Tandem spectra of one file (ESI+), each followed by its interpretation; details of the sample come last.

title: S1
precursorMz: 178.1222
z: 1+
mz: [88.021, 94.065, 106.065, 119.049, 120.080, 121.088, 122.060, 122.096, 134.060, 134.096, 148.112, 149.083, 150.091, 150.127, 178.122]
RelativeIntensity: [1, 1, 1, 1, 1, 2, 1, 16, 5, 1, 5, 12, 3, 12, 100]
ann: [null, "C6H8N+ (loss of C5H8O)", "C7H8N+ (loss of C4H8O)", null, null, "C8H11N+•", null, "C8H12N+ (loss of C3H4O)", "C8H8NO+ (loss of C3H8)", "C9H12N+ (loss of C2H4O)", "C10H14N+ (loss of CH2O)", "C9H11NO+•", "C9H12NO+ (loss of C2H4)", "C10H16N+ (loss of CO)", "C11H16NO+ precursor"]
Call: [M+H]+ of 4-(Diethylamino)benzaldehyde (C11H15NO); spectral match. CCN(CC)c1ccc(C=O)cc1. Class: Benzene and substituted derivatives. RT = 230 s

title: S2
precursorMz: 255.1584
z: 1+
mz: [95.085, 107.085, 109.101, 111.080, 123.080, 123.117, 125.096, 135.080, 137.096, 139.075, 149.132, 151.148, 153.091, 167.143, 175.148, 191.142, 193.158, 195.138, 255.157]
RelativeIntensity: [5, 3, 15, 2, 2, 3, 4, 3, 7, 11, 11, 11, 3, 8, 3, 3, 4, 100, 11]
ann: ["C7H11+ (loss of C7H12O4)", null, "C8H13+ (loss of C6H10O4)", null, null, null, null, null, "C9H13O+ (loss of C5H10O3)", "C8H11O2+ (loss of C6H12O2)", "C11H17+ (loss of C3H6O4)", "C11H19+ (loss of C3H4O4)", null, "C11H19O+ (loss of C3H4O3)", null, null, "C13H21O+ (loss of CH2O3)", "C12H19O2+ (loss of C2H4O2)", "C14H23O4+ precursor"]
Call: Composition C14H23O4+; not identified further. RT = 231 s

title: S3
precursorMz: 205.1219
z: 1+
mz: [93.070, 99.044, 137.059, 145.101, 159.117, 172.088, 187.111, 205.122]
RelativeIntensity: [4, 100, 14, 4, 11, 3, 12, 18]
ann: [null, "C5H7O2+ (loss of C8H10)", "C8H9O2+ (loss of C5H8)", "C11H13+ (loss of C2H4O2)", "C12H15+ (loss of CH2O2)", null, "C13H15O+ (loss of H2O)", "C13H17O2+ precursor"]
Call: Composition C13H17O2+; not identified further. RT = 232 s

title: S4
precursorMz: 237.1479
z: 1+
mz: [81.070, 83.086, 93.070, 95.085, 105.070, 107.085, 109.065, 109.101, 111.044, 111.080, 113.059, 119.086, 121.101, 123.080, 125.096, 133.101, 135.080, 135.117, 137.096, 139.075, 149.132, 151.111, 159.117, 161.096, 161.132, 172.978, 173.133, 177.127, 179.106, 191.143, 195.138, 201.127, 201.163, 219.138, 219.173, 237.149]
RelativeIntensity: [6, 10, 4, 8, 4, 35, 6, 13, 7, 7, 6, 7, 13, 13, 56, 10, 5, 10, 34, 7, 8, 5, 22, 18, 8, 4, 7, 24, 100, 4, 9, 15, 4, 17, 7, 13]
ann: ["C6H9+ (loss of C8H12O3)", "C6H11+ (loss of C8H10O3)", "C7H9+ (loss of C7H12O3)", "C7H11+ (loss of C7H10O3)", "C8H9+ (loss of C6H12O3)", "C8H11+ (loss of C6H10O3)", "C7H9O+ (loss of C7H12O2)", "C8H13+ (loss of C6H8O3)", "C6H7O2+ (loss of C8H14O)", "C7H11O+ (loss of C7H10O2)", "C6H9O2+ (loss of C8H12O)", "C9H11+ (loss of C5H10O3)", "C9H13+ (loss of C5H8O3)", "C8H11O+ (loss of C6H10O2)", "C8H13O+ (loss of C6H8O2)", "C10H13+ (loss of C4H8O3)", "C9H11O+ (loss of C5H10O2)", "C10H15+ (loss of C4H6O3)", "C9H13O+ (loss of C5H8O2)", "C8H11O2+ (loss of C6H10O)", "C11H17+ (loss of C3H4O3)", "C10H15O+ (loss of C4H6O2)", "C12H15+ (loss of C2H6O3)", "C11H13O+ (loss of C3H8O2)", "C12H17+ (loss of C2H4O3)", null, "C13H17+ (loss of CH2O2 + H2O)", "C12H17O+ (loss of C2H4O2)", "C11H15O2+ (loss of C3H6O)", null, "C12H19O2+ (loss of C2H2O)", "C14H17O+ (loss of 2 H2O)", null, "C14H19O2+ (loss of H2O)", null, "C14H21O3+ precursor"]
Call: Likely formula C14H20O3 ([M+H]+, ion C14H21O3+). RT = 233 s.
Possible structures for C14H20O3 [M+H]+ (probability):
  0.34 CC(=O)C=C(C)C12OOC(C=C1C)CC2(C)C
  0.06 CC(=O)C=C(C)C12OC1(C)C1OC1CC2(C)C
  0.04 CC(=O)CCCC(C)=CC1CC(C)=CC(=O)O1
  0.56 something else

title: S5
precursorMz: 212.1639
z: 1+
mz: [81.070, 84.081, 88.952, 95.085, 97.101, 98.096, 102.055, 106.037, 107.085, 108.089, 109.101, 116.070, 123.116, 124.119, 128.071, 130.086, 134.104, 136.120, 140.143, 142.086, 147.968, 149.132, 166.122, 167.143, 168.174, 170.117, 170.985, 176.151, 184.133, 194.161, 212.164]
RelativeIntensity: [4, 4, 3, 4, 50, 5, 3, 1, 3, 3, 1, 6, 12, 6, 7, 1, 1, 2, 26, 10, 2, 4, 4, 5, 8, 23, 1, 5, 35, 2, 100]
ann: ["C6H9+ (loss of C6H13NO2)", "C5H10N+ (loss of C7H12O2)", null, "C7H11+ (loss of C5H11NO2)", "C7H13+ (loss of C5H9NO2)", "C6H12N+ (loss of C6H10O2)", "C4H8NO2+ (loss of C8H14)", null, "C8H11+ (loss of C4H11NO2)", null, null, "C5H10NO2+ (loss of C7H12)", "C9H15+ (loss of C3H7NO2)", null, "C6H10NO2+ (loss of C6H12)", null, null, null, "C9H18N+ (loss of C3H4O2)", "C7H12NO2+ (loss of C5H10)", null, "C11H17+ (loss of CH5NO2)", "C10H16NO+ (loss of C2H6O)", "C11H19O+ (loss of CH3NO)", "C11H22N+ (loss of CO2)", "C9H16NO2+ (loss of C3H6)", null, null, "C10H18NO2+ (loss of C2H4)", null, "C12H22NO2+ precursor"]
Call: Composition C12H22NO2+; not identified further. RT = 234 s

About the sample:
Species: Homo sapiens
Mass spectrometer: Q Exactive
Sample: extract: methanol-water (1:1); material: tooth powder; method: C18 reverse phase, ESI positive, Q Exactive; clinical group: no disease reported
Dataset: phase2 1000 teeth
Accession: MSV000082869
